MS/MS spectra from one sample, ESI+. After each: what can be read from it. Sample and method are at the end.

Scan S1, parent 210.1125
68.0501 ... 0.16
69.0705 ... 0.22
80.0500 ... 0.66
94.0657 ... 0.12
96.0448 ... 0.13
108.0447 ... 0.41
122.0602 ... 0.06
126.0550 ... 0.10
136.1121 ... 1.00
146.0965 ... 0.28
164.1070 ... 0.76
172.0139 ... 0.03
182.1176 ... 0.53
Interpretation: C11H16NO3+; most likely C11H15NO3 as [M+H]+. No structure assigned. Class: Carboxylic acids and derivatives. Retention time: 233 s.
Chance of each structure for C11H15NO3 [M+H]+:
  2-(2-formylpyrrol-1-yl)-4-methylpentanoic acid, CC(C)CC(C(=O)O)n1cccc1C=O: 24%
  2-(2-formylpyrrol-1-yl)-3-methylpentanoic acid, CCC(C)C(C(=O)O)n1cccc1C=O: 15%
  6-(5-formyl-1H-pyrrol-2-yl)hexanoic acid, O=Cc1ccc(CCCCCC(=O)O)[nH]1: 5%
  not listed: 56%
Peaks:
  68.0501 C4H6N+ (loss of C7H10O3)
  69.0705 C5H9+ (loss of C6H7NO3)
  80.0500 C5H6N+ (loss of C6H10O3)
  94.0657 C6H8N+ (loss of C5H8O3)
  96.0448 C5H6NO+ (loss of C6H10O2)
  108.0447 C6H6NO+ (loss of C5H10O2)
  122.0602 C7H8NO+ (loss of C4H8O2)
  126.0550 C6H8NO2+ (loss of C5H8O)
  136.1121 C9H14N+ (loss of C2H2O3)
  146.0965 C10H12N+ (loss of CH2O2 + H2O)
  164.1070 C10H14NO+ (loss of CH2O2)
  182.1176 C10H16NO2+ (loss of CO)

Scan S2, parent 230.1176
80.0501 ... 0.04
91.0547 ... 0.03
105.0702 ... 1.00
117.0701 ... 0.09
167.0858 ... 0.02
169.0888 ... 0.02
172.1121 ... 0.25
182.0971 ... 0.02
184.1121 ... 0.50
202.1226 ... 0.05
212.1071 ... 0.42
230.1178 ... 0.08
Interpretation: C14H16NO2+; most likely C14H15NO2 as [M+H]+. No structure assigned. Retention time: 234 s.
Chance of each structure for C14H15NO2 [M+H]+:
  Ganodine, O=Cc1ccc(CO)n1CCc1ccccc1: 30%
  O=C(CO)c1cccn1CCc1ccccc1 (in silico): 6%
  not listed: 64%
Peaks:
  105.0702 C8H9+ (loss of C6H7NO2)
  117.0701 C9H9+ (loss of C5H7NO2)
  172.1121 C12H14N+ (loss of C2H2O2)
  184.1121 C13H14N+ (loss of CH2O2)
  202.1226 C13H16NO+ (loss of CO)
  212.1071 C14H14NO+ (loss of H2O)
  230.1178 C14H16NO2+ precursor

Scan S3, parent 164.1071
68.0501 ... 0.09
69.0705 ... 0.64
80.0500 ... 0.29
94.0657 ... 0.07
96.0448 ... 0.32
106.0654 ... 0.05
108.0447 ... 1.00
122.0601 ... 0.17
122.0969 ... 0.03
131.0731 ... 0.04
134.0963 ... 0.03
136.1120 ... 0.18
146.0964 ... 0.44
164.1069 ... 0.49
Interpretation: Ion formula C10H14NO+; adduct and structure open. Possibly formed in the source. Retention time: 234 s.
Peaks:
  68.0501 C4H6N+ (loss of C6H8O)
  69.0705 C5H9+ (loss of C5H5NO)
  80.0500 C5H6N+ (loss of C5H8O)
  94.0657 C6H8N+ (loss of C4H6O)
  96.0448 C5H6NO+ (loss of C5H8)
  106.0654 C7H8N+ (loss of C3H6O)
  108.0447 C6H6NO+ (loss of C4H8)
  122.0601 C7H8NO+ (loss of C3H6)
  136.1120 C9H14N+ (loss of CO)
  146.0964 C10H12N+ (loss of H2O)
  164.1069 C10H14NO+ precursor

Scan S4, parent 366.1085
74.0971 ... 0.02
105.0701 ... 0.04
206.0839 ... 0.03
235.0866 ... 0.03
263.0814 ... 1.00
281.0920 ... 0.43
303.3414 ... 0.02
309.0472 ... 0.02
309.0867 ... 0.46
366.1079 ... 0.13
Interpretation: C19H16N3O5+; most likely C19H15N3O5 as [M+H]+. No structure assigned. Retention time: 234 s.
Chance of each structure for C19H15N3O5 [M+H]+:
  O=C(O)CNC(=O)c1cc2c([nH]c3ccccc32)c(-c2ccc(CO)o2)n1 (in silico): 18%
  not listed: 82%
Peaks:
  105.0701 C8H9+
  263.0814 C16H11N2O2+ (loss of C3H5NO3)
  281.0920 C16H13N2O3+ (loss of C3H3NO2)
  309.0867 C17H13N2O4+ (loss of C2H3NO)
  366.1079 C19H16N3O5+ precursor

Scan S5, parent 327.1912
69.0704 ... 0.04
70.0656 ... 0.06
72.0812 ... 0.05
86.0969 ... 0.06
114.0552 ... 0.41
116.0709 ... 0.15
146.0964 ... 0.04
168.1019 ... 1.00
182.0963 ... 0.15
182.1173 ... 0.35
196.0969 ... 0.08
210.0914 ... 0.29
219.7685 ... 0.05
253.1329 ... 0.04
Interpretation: Ion formula probably C16H27N2O5+. Retention time: 235 s.
Peaks:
  69.0704 C5H9+
  70.0656 C4H8N+
  72.0812 C4H10N+
  86.0969 C5H12N+
  114.0552 C5H8NO2+
  116.0709 C5H10NO2+
  146.0964 C10H12N+ (loss of C6H15NO5)
  168.1019 C9H14NO2+ (loss of C7H13NO3)
  182.0963 C13H12N+ (loss of C3H15NO5)
  182.1173 C10H16NO2+ (loss of C6H11NO3)
  196.0969 C10H14NO3+ (loss of C6H13NO2)
  210.0914 C14H12NO+ (loss of C2H15NO4)

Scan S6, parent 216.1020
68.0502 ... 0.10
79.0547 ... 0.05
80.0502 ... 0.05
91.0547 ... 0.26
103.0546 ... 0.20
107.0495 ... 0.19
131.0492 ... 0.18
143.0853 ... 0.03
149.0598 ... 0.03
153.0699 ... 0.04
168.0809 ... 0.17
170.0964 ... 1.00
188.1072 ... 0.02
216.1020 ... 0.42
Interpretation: Level 2: 3-phenyl-2-pyrrolylpropanoic acid | C13H13NO2 | [M+H]+ | O=C(O)C(Cc1ccccc1)n1cccc1 A positional isomer or stereoisomer could give the same spectrum. Compound class: Phenylpropanoic acids. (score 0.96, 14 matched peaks). Retention time: 236 s.
Peaks:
  68.0502 C4H6N+ (loss of C9H8O2)
  79.0547 C6H7+ (loss of C7H7NO2)
  80.0502 C5H6N+ (loss of C8H8O2)
  91.0547 C7H7+ benzyl/tropylium
  103.0546 C8H7+ (loss of C5H7NO2)
  107.0495 C7H7O+ (loss of C6H7NO)
  131.0492 C9H7O+ (loss of C4H7NO)
  143.0853 C11H11+ (loss of C2H3NO2)
  149.0598 C9H9O2+ (loss of C4H5N)
  153.0699 C12H9+ (loss of CH5NO2)
  168.0809 C12H10N+ (loss of CH4O2)
  170.0964 C12H12N+ (loss of CH2O2)
  188.1072 C12H14NO+ (loss of CO)
  216.1020 C13H14NO2+ precursor

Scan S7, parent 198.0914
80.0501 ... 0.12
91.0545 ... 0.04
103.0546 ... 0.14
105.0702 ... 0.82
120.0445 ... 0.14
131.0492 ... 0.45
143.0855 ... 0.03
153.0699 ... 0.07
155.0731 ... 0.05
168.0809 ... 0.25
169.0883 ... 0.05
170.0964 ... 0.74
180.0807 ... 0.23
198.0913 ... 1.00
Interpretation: Ion formula C13H12NO+; adduct and structure open. Retention time: 237 s.
Peaks:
  80.0501 C5H6N+ (loss of C8H6O)
  91.0545 C7H7+ (loss of C6H5NO)
  103.0546 C8H7+ (loss of C5H5NO)
  105.0702 C8H9+ (loss of C5H3NO)
  120.0445 C7H6NO+ (loss of C6H6)
  131.0492 C9H7O+ (loss of C4H5N)
  153.0699 C12H9+ (loss of CH3NO)
  168.0809 C12H10N+ (loss of CH2O)
  170.0964 C12H12N+ (loss of CO)
  180.0807 C13H10N+ (loss of H2O)
  198.0913 C13H12NO+ precursor

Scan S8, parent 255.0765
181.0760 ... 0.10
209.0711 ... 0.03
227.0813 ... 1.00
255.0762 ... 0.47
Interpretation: C14H11N2O3+; most likely C14H10N2O3 as [M+H]+. No structure assigned. Retention time: 239 s.
Chance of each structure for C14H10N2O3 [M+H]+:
  9H-Pyrido(3,4-b)indole-3-carboxylic acid, 1-acetyl-, CC(=O)c1nc(C(=O)O)cc2c1[nH]c1ccccc12: 15%
  O=C(O)c1cc2c([nH]c3ccccc32)c(C=CO)n1 (in silico): 5%
  5-methyl-4-oxo-1H-1,10-phenanthroline-2-carboxylic acid, Cc1cc2cccnc2c2[nH]c(C(=O)O)cc(=O)c12: 3%
  not listed: 77%
Peaks:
  181.0760 C12H9N2+ (loss of C2H2O3)
  227.0813 C13H11N2O2+ (loss of CO)
  255.0762 C14H11N2O3+ precursor

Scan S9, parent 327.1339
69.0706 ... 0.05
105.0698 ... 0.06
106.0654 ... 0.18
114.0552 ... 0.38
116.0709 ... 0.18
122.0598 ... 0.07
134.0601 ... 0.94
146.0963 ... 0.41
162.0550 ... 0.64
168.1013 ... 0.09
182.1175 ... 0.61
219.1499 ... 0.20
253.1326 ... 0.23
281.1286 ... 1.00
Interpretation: C18H19N2O4+; most likely C18H18N2O4 as [M+H]+. No structure assigned. Class: Carboxylic acids and derivatives. Retention time: 240 s.
Peaks:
  69.0706 C5H9+
  105.0698 C8H9+
  106.0654 C7H8N+
  114.0552 C5H8NO2+
  116.0709 C5H10NO2+
  122.0598 C7H8NO+
  134.0601 C8H8NO+ (loss of C10H11NO3)
  146.0963 C10H12N+ (loss of C8H7NO4)
  162.0550 C9H8NO2+ (loss of C9H11NO2)
  168.1013 C9H14NO2+ (loss of C9H5NO2)
  281.1286 C17H17N2O2+ (loss of CH2O2)

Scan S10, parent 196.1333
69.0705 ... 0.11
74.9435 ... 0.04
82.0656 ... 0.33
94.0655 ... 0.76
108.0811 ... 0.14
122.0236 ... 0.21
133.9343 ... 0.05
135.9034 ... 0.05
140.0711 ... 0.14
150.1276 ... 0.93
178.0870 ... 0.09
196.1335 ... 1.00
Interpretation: Ion formula C11H18NO2+; adduct and structure open. Retention time: 246 s.
Peaks:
  69.0705 C5H9+ (loss of C6H9NO2)
  82.0656 C5H8N+ (loss of C6H10O2)
  94.0655 C6H8N+ (loss of C5H10O2)
  108.0811 C7H10N+ (loss of C4H8O2)
  140.0711 C7H10NO2+ (loss of C4H8)
  150.1276 C10H16N+ (loss of CH2O2)
  196.1335 C11H18NO2+ precursor

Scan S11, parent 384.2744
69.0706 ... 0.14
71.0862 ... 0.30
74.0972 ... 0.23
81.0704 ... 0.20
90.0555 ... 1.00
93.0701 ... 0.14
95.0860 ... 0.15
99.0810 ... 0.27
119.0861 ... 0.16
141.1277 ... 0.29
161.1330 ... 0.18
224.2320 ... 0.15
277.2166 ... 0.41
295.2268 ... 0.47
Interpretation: C21H38NO5+; most likely C21H37NO5 as [M+H]+. No structure assigned. Class: Carboxylic acids and derivatives. Retention time: 250 s.
Peaks:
  69.0706 C5H9+
  71.0862 C5H11+
  74.0972 C4H12N+
  81.0704 C6H9+
  90.0555 C3H8NO2+
  93.0701 C7H9+
  95.0860 C7H11+
  99.0810 C6H11O+
  119.0861 C9H11+
  141.1277 C9H17O+
  161.1330 C12H17+
  277.2166 C18H29O2+ (loss of C3H9NO3)
  295.2268 C18H31O3+ (loss of C3H7NO2)

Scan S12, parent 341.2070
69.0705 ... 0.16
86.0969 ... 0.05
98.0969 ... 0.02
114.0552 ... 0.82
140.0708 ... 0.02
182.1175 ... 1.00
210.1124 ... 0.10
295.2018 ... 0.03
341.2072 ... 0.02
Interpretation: C17H29N2O5+; most likely C17H28N2O5 as [M+H]+. No structure assigned. Class: Carboxylic acids and derivatives. Retention time: 251 s.
Peaks:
  69.0705 C5H9+
  86.0969 C5H12N+
  114.0552 C5H8NO2+
  182.1175 C10H16NO2+ (loss of C7H13NO3)
  210.1124 C11H16NO3+ (loss of C6H13NO2)
  341.2072 C17H29N2O5+ precursor

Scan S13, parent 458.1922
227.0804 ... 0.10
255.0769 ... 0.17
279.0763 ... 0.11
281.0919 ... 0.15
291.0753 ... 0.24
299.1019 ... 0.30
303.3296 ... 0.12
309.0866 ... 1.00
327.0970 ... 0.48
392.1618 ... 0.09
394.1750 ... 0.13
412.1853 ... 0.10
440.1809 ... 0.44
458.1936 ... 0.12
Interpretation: C23H28N3O7+; most likely C23H27N3O7 as [M+H]+. No structure assigned. Retention time: 251 s.
Peaks:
  255.0769 C14H11N2O3+
  279.0763 C16H11N2O3+ (loss of C7H17NO4)
  281.0919 C16H13N2O3+ (loss of C7H15NO4)
  291.0753 C14H13NO6+•
  309.0866 C17H13N2O4+ (loss of C6H15NO3)
  327.0970 C17H15N2O5+ (loss of C6H13NO2)
  392.1618 C22H22N3O4+ (loss of CH6O3)
  394.1750 C19H26N2O7+•
  440.1809 C23H26N3O6+ (loss of H2O)
  458.1936 C23H28N3O7+ precursor

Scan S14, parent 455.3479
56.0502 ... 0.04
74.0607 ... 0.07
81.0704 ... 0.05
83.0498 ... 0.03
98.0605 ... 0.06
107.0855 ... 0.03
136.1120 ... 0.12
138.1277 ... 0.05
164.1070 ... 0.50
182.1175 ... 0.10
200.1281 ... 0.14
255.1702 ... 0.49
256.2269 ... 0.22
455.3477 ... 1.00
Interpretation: Ion formula C25H47N2O5+; adduct and structure open. Retention time: 252 s.
Peaks:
  56.0502 C3H6N+
  74.0607 C3H8NO+
  81.0704 C6H9+
  83.0498 C5H7O+
  98.0605 C5H8NO+
  107.0855 C8H11+
  136.1120 C9H14N+
  138.1277 C9H16N+
  164.1070 C10H14NO+
  182.1175 C10H16NO2+
  200.1281 C10H18NO3+
  255.1702 C13H23N2O3+
  256.2269 C15H30NO2+ (loss of C10H17NO3)
  455.3477 C25H47N2O5+ precursor

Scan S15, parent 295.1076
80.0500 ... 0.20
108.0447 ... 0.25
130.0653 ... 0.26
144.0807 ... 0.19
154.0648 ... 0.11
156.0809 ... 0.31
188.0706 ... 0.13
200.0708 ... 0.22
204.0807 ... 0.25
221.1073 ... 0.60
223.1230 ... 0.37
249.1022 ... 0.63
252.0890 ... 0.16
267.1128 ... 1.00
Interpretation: C17H15N2O3+; most likely C17H14N2O3 as [M+H]+. No structure assigned. Retention time: 256 s.
Chance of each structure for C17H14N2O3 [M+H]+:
  O=Cc1ccc2n1C(Cc1c[nH]c3ccccc13)C(=O)OC2: 10%
  O=Cc1ccc2n1C(C(=O)O)Cc1c([nH]c3ccccc13)C2 (in silico): 4%
  not listed: 86%
Peaks:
  80.0500 C5H6N+
  108.0447 C6H6NO+ (loss of C11H9NO2)
  130.0653 C9H8N+ (loss of C8H7NO3)
  144.0807 C10H10N+ (loss of C7H5NO3)
  154.0648 C11H8N+ (loss of C6H7NO3)
  156.0809 C11H10N+ (loss of C6H5NO3)
  188.0706 C11H10NO2+ (loss of C6H5NO)
  200.0708 C12H10NO2+ (loss of C5H5NO)
  204.0807 C15H10N+ (loss of C2H5NO3)
  221.1073 C15H13N2+ (loss of C2H2O3)
  223.1230 C15H15N2+ (loss of C2O3)
  249.1022 C16H13N2O+ (loss of CH2O2)
  252.0890 C15H12N2O2+•
  267.1128 C16H15N2O2+ (loss of CO)

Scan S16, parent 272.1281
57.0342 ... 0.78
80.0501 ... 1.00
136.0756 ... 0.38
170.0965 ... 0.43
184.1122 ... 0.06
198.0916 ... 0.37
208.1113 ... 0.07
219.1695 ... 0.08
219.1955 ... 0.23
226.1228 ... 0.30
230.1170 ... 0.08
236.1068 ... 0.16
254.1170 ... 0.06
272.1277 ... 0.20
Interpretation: C16H18NO3+; most likely C16H17NO3 as [M+H]+. No structure assigned. Retention time: 257 s.
Chance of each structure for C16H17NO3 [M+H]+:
  CCC(=O)c1ccn(CC(C(=O)O)c2ccccc2)c1 (in silico): 15%
  not listed: 85%
Peaks:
  57.0342 C3H5O+
  80.0501 C5H6N+ (loss of C11H12O3)
  136.0756 C8H10NO+ (loss of C8H8O2)
  170.0965 C12H12N+ (loss of C4H6O3)
  184.1122 C13H14N+ (loss of C3H4O3)
  198.0916 C13H12NO+ (loss of C3H6O2)
  226.1228 C15H16NO+ (loss of CH2O2)
  230.1170 C14H16NO2+ (loss of C2H2O)
  236.1068 C16H14NO+ (loss of 2 H2O)
  272.1277 C16H18NO3+ precursor

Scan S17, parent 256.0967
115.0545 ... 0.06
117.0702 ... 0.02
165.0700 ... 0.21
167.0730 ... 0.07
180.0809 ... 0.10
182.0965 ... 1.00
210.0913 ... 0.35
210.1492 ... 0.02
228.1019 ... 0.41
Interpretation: C15H14NO3+; most likely C15H13NO3 as [M+H]+. No structure assigned. Retention time: 257 s.
Chance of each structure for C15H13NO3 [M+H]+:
  O=Cc1ccc2n1C(Cc1ccccc1)C(=O)OC2: 31%
  not listed: 69%
Peaks:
  115.0545 C9H7+ (loss of C6H7NO3)
  165.0700 C13H9+ (loss of C2H5NO3)
  180.0809 C13H10N+ (loss of C2H4O3)
  182.0965 C13H12N+ (loss of C2H2O3)
  210.0913 C14H12NO+ (loss of CH2O2)
  228.1019 C14H14NO2+ (loss of CO)

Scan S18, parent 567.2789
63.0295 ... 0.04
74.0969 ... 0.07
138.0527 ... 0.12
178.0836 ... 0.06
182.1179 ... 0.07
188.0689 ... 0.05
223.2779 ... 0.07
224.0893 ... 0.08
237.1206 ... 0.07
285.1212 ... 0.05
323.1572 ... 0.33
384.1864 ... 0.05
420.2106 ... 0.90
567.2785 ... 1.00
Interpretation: C28H40N4NaO7+; most likely C28H40N4O7 as [M+Na]+. No structure assigned. Class: Carboxylic acids and derivatives. Retention time: 258 s.
Peaks:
  74.0969 C4H12N+
  138.0527 C5H9NNaO2+
  178.0836 C8H13NNaO2+
  182.1179 C10H16NO2+
  188.0689 C9H11NNaO2+
  224.0893 C9H15NNaO4+
  285.1212 C14H18N2NaO3+
  420.2106 C19H31N3NaO6+ (loss of C9H9NO)
  567.2785 C28H40N4NaO7+ precursor

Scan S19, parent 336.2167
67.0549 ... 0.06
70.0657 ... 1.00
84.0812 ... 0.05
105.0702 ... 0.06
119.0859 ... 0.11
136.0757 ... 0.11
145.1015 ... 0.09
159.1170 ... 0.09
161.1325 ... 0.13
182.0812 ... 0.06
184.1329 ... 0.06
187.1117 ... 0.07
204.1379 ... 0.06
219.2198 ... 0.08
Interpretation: Ion formula C19H30NO4+; adduct and structure open. Retention time: 262 s.
Peaks:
  67.0549 C5H7+
  70.0657 C4H8N+
  84.0812 C5H10N+
  105.0702 C8H9+
  119.0859 C9H11+
  136.0757 C8H10NO+
  145.1015 C11H13+ (loss of C8H17NO4)
  159.1170 C12H15+ (loss of C7H15NO4)
  161.1325 C12H17+ (loss of C7H13NO4)
  182.0812 C9H12NO3+ (loss of C10H18O)
  184.1329 C10H18NO2+ (loss of C9H12O2)
  187.1117 C13H15O+ (loss of C6H15NO3)
  204.1379 C13H18NO+ (loss of C6H12O3)

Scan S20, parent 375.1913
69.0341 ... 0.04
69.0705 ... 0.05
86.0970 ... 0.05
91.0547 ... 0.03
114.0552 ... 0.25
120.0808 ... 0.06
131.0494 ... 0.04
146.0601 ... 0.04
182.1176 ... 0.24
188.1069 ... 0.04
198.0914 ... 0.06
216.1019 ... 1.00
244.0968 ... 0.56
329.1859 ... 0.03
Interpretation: C20H27N2O5+; most likely C20H26N2O5 as [M+H]+. No structure assigned. Class: Carboxylic acids and derivatives. Retention time: 262 s.
Peaks:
  69.0705 C5H9+
  86.0970 C5H12N+
  114.0552 C5H8NO2+
  120.0808 C8H10N+
  146.0601 C9H8NO+
  182.1176 C10H16NO2+ (loss of C10H11NO3)
  188.1069 C12H14NO+ (loss of C8H13NO4)
  198.0914 C13H12NO+ (loss of C7H15NO4)
  216.1019 C13H14NO2+ (loss of C7H13NO3)
  244.0968 C14H14NO3+ (loss of C6H13NO2)

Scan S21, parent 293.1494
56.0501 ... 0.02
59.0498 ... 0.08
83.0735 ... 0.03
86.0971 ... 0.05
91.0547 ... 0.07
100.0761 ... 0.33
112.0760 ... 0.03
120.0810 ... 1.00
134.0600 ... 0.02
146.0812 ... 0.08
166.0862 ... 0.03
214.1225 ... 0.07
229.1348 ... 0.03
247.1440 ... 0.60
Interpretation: C15H21N2O4+; most likely C15H20N2O4 as [M+H]+. No structure assigned. Class: Carboxylic acids and derivatives. Retention time: 263 s.
Chance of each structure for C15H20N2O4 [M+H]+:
  CC(C)CC(=NO)C(=O)NC(Cc1ccccc1)C(=O)O: 21%
  not listed: 79%
Peaks:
  59.0498 C3H7O+
  86.0971 C5H12N+
  91.0547 C7H7+
  100.0761 C5H10NO+ (loss of C10H11NO3)
  120.0810 C8H10N+ (loss of C7H11NO4)
  146.0812 C6H12NO3+ (loss of C9H9NO)
  214.1225 C14H16NO+ (loss of CH5NO3)
  247.1440 C14H19N2O2+ (loss of CH2O2)

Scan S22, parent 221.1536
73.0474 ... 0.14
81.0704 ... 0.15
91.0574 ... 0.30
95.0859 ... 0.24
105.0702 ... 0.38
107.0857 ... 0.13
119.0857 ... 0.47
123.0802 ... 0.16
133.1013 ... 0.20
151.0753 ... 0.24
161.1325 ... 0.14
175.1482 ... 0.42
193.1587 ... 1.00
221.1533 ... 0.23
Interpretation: Ion formula C14H21O2+; adduct and structure open. Retention time: 263 s.
Peaks:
  81.0704 C6H9+ (loss of C8H12O2)
  95.0859 C7H11+ (loss of C7H10O2)
  105.0702 C8H9+ (loss of C6H12O2)
  107.0857 C8H11+ (loss of C6H10O2)
  119.0857 C9H11+ (loss of C5H10O2)
  123.0802 C8H11O+ (loss of C6H10O)
  133.1013 C10H13+ (loss of C4H8O2)
  151.0753 C9H11O2+ (loss of C5H10)
  161.1325 C12H17+ (loss of C2H4O2)
  175.1482 C13H19+ (loss of CH2O2)
  193.1587 C13H21O+ (loss of CO)
  221.1533 C14H21O2+ precursor

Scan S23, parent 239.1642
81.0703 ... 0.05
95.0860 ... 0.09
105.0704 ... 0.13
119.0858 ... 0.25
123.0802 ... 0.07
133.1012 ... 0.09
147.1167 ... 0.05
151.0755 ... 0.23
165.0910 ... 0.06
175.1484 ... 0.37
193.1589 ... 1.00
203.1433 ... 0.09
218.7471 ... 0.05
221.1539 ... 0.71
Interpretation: Putatively 3,4-Dimethyl-5-pentyl-2-furanpropanoic acid (C14H22O3, [M+H]+): CCCCCc1oc(CCC(=O)O)c(C)c1C. Compound class: Lipids and lipid-like molecules > Fatty Acyls. Retention time: 264 s.
Peaks:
  81.0703 C6H9+ (loss of C8H14O3)
  95.0860 C7H11+ (loss of C7H12O3)
  105.0704 C8H9+ (loss of C6H14O3)
  119.0858 C9H11+ (loss of C5H12O3)
  123.0802 C8H11O+ (loss of C6H12O2)
  133.1012 C10H13+ (loss of C4H10O3)
  147.1167 C11H15+ (loss of C3H8O3)
  151.0755 C9H11O2+ (loss of C5H12O)
  165.0910 C10H13O2+ (loss of C4H10O)
  175.1484 C13H19+ (loss of CH2O2 + H2O)
  193.1589 C13H21O+ (loss of CH2O2)
  203.1433 C14H19O+ (loss of 2 H2O)
  221.1539 C14H21O2+ (loss of H2O)

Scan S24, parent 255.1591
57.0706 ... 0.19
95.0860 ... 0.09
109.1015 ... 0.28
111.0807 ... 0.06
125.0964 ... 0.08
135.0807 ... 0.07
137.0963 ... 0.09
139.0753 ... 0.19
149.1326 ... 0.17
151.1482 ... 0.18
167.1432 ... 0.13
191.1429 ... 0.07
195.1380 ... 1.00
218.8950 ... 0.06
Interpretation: Ion formula C14H23O4+; adduct and structure open. Retention time: 264 s.
Peaks:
  57.0706 C4H9+ (loss of C10H14O4)
  95.0860 C7H11+ (loss of C7H12O4)
  109.1015 C8H13+ (loss of C6H10O4)
  111.0807 C7H11O+ (loss of C7H12O3)
  125.0964 C8H13O+ (loss of C6H10O3)
  135.0807 C9H11O+ (loss of C5H12O3)
  137.0963 C9H13O+ (loss of C5H10O3)
  139.0753 C8H11O2+ (loss of C6H12O2)
  149.1326 C11H17+ (loss of C3H6O4)
  151.1482 C11H19+ (loss of C3H4O4)
  167.1432 C11H19O+ (loss of C3H4O3)
  191.1429 C13H19O+ (loss of CH2O2 + H2O)
  195.1380 C12H19O2+ (loss of C2H4O2)

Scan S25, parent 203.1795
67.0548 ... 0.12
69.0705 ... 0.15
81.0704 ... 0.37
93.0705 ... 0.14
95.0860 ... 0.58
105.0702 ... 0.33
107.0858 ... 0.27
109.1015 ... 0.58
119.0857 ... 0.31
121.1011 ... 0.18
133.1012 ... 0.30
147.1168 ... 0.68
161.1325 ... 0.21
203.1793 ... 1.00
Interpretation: Ion formula C15H23+; adduct and structure open. Retention time: 266 s.
Peaks:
  67.0548 C5H7+ (loss of C10H16)
  69.0705 C5H9+ (loss of C10H14)
  81.0704 C6H9+ (loss of C9H14)
  93.0705 C7H9+ (loss of C8H14)
  95.0860 C7H11+ (loss of C8H12)
  105.0702 C8H9+ (loss of C7H14)
  107.0858 C8H11+ (loss of C7H12)
  109.1015 C8H13+ (loss of C7H10)
  119.0857 C9H11+ (loss of C6H12)
  121.1011 C9H13+ (loss of C6H10)
  133.1012 C10H13+ (loss of C5H10)
  147.1168 C11H15+ (loss of C4H8)
  161.1325 C12H17+ (loss of C3H6)
  203.1793 C15H23+ precursor

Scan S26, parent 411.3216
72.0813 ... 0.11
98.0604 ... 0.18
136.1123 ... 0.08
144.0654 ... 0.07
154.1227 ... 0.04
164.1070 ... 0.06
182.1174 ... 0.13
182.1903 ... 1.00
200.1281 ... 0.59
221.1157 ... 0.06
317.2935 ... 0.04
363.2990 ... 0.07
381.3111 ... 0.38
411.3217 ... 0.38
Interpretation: Ion formula C23H43N2O4+; adduct and structure open. Retention time: 267 s.
Peaks:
  72.0813 C4H10N+
  98.0604 C5H8NO+
  136.1123 C9H14N+
  144.0654 C6H10NO3+
  154.1227 C9H16NO+
  164.1070 C10H14NO+
  182.1174 C10H16NO2+
  182.1903 C12H24N+
  200.1281 C10H18NO3+
  381.3111 C22H41N2O3+ (loss of CH2O)
  411.3217 C23H43N2O4+ precursor

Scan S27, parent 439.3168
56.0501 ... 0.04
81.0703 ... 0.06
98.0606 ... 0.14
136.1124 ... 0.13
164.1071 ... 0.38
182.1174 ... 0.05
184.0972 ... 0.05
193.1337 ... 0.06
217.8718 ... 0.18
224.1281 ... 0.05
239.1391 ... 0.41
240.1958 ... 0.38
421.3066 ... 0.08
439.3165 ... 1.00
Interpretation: Ion formula C24H43N2O5+; adduct and structure open. Retention time: 268 s.
Peaks:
  56.0501 C3H6N+
  81.0703 C6H9+
  98.0606 C5H8NO+
  136.1124 C9H14N+
  164.1071 C10H14NO+
  182.1174 C10H16NO2+
  184.0972 C9H14NO3+
  193.1337 C11H17N2O+
  224.1281 C12H18NO3+
  239.1391 C12H19N2O3+
  240.1958 C14H26NO2+ (loss of C10H17NO3)
  421.3066 C24H41N2O4+ (loss of H2O)
  439.3165 C24H43N2O5+ precursor

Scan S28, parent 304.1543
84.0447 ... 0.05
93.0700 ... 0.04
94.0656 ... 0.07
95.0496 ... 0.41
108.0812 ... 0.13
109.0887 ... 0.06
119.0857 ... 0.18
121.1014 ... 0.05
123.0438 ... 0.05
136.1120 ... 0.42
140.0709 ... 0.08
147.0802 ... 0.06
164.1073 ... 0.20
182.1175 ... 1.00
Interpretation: Ion formula C17H22NO4+; adduct and structure open. Retention time: 268 s.
Peaks:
  84.0447 C4H6NO+
  93.0700 C7H9+
  94.0656 C6H8N+
  95.0496 C6H7O+
  108.0812 C7H10N+ (loss of C10H12O4)
  119.0857 C9H11+ (loss of C8H11NO4)
  121.1014 C9H13+ (loss of C8H9NO4)
  123.0438 C7H7O2+ (loss of C10H15NO2)
  136.1120 C9H14N+ (loss of C8H8O4)
  140.0709 C7H10NO2+ (loss of C10H12O2)
  147.0802 C10H11O+ (loss of C7H11NO3)
  164.1073 C10H14NO+ (loss of C7H8O3)
  182.1175 C10H16NO2+ (loss of C7H6O2)

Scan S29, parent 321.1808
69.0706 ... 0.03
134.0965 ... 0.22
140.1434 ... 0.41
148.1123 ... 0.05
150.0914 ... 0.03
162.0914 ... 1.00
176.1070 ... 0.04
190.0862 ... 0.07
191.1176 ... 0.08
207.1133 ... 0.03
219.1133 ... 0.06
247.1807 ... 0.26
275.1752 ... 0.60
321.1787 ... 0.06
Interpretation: C17H25N2O4+; most likely C17H24N2O4 as [M+H]+. No structure assigned. Class: Carboxylic acids and derivatives. Retention time: 269 s.
Peaks:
  134.0965 C9H12N+ (loss of C8H13NO4)
  140.1434 C9H18N+ (loss of C8H7NO4)
  148.1123 C10H14N+ (loss of C7H11NO4)
  162.0914 C10H12NO+ (loss of C7H13NO3)
  176.1070 C11H14NO+ (loss of C6H11NO3)
  190.0862 C11H12NO2+ (loss of C6H13NO2)
  191.1176 C11H15N2O+ (loss of C6H10O3)
  219.1133 C12H15N2O2+ (loss of C5H10O2)
  247.1807 C15H23N2O+ (loss of C2H2O3)
  275.1752 C16H23N2O2+ (loss of CH2O2)
  321.1787 C17H25N2O4+ precursor

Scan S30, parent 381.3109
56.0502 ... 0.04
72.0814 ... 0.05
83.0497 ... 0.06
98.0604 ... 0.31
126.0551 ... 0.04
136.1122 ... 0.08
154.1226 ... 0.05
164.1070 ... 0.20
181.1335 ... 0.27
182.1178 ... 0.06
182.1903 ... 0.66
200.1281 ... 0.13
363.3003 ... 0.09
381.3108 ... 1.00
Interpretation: C22H41N2O3+; most likely C22H40N2O3 as [M+H]+. No structure assigned. Retention time: 272 s.
Chance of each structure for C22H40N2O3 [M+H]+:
  CC1(C)CC2(CC(C)(C)N1O)OC1(CCCCCCCCCCC1)NC2=O: 29%
  CC1(C)CC2(CC(C)(CO)N1)OC1(CCCCCCCCCCC1)NC2=O (in silico): 4%
  not listed: 67%
Peaks:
  56.0502 C3H6N+
  72.0814 C4H10N+
  83.0497 C5H7O+
  98.0604 C5H8NO+
  126.0551 C6H8NO2+
  136.1122 C9H14N+
  154.1226 C9H16NO+
  164.1070 C10H14NO+
  181.1335 C10H17N2O+
  182.1178 C10H16NO2+ (loss of C12H25NO)
  182.1903 C12H24N+ (loss of C10H17NO3)
  200.1281 C10H18NO3+ (loss of C12H23N)
  363.3003 C22H39N2O2+ (loss of H2O)
  381.3108 C22H41N2O3+ precursor

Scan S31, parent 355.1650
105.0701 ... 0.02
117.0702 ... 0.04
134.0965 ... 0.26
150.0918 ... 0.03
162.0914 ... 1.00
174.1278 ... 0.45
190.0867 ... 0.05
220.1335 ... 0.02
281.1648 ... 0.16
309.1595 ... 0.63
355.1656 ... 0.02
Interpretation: C20H23N2O4+; most likely C20H22N2O4 as [M+H]+. No structure assigned. Class: Carboxylic acids and derivatives. Retention time: 274 s.
Peaks:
  117.0702 C9H9+
  134.0965 C9H12N+
  162.0914 C10H12NO+ (loss of C10H11NO3)
  174.1278 C12H16N+ (loss of C8H7NO4)
  190.0867 C11H12NO2+ (loss of C9H11NO2)
  281.1648 C18H21N2O+ (loss of C2H2O3)
  309.1595 C19H21N2O2+ (loss of CH2O2)
  355.1656 C20H23N2O4+ precursor

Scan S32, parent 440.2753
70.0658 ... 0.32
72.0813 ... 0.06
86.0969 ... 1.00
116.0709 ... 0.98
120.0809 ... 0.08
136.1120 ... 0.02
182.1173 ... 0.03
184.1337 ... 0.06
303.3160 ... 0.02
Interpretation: C22H38N3O6+; most likely C22H37N3O6 as [M+H]+. No structure assigned. Class: Carboxylic acids and derivatives. Retention time: 276 s.
Peaks:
  70.0658 C4H8N+
  72.0813 C4H10N+
  86.0969 C5H12N+
  116.0709 C5H10NO2+
  120.0809 C8H10N+
  184.1337 C10H18NO2+

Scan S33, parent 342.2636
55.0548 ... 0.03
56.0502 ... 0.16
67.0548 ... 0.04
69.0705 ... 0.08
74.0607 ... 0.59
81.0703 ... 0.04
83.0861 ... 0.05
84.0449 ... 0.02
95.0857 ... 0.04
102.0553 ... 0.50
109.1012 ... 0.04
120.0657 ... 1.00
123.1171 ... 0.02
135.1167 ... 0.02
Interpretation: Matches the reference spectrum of FA 15:1 amide of threonine: C19H35NO4, ion [M+H]+. Class: N-acyl amide. Retention time: 277 s.
Peaks:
  55.0548 C4H7+
  56.0502 C3H6N+
  67.0548 C5H7+
  69.0705 C5H9+
  74.0607 C3H8NO+
  81.0703 C6H9+
  83.0861 C6H11+
  84.0449 C4H6NO+
  95.0857 C7H11+
  102.0553 C4H8NO2+
  109.1012 C8H13+
  120.0657 C4H10NO3+
  123.1171 C9H15+
  135.1167 C10H15+

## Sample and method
Organisms in the study include: Botrytis cinerea, Bacillus subtilis
Acquired on: Q Exactive HF
Method: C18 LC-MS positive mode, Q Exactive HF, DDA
Dataset: Botrytis-Bacillus - Interaction
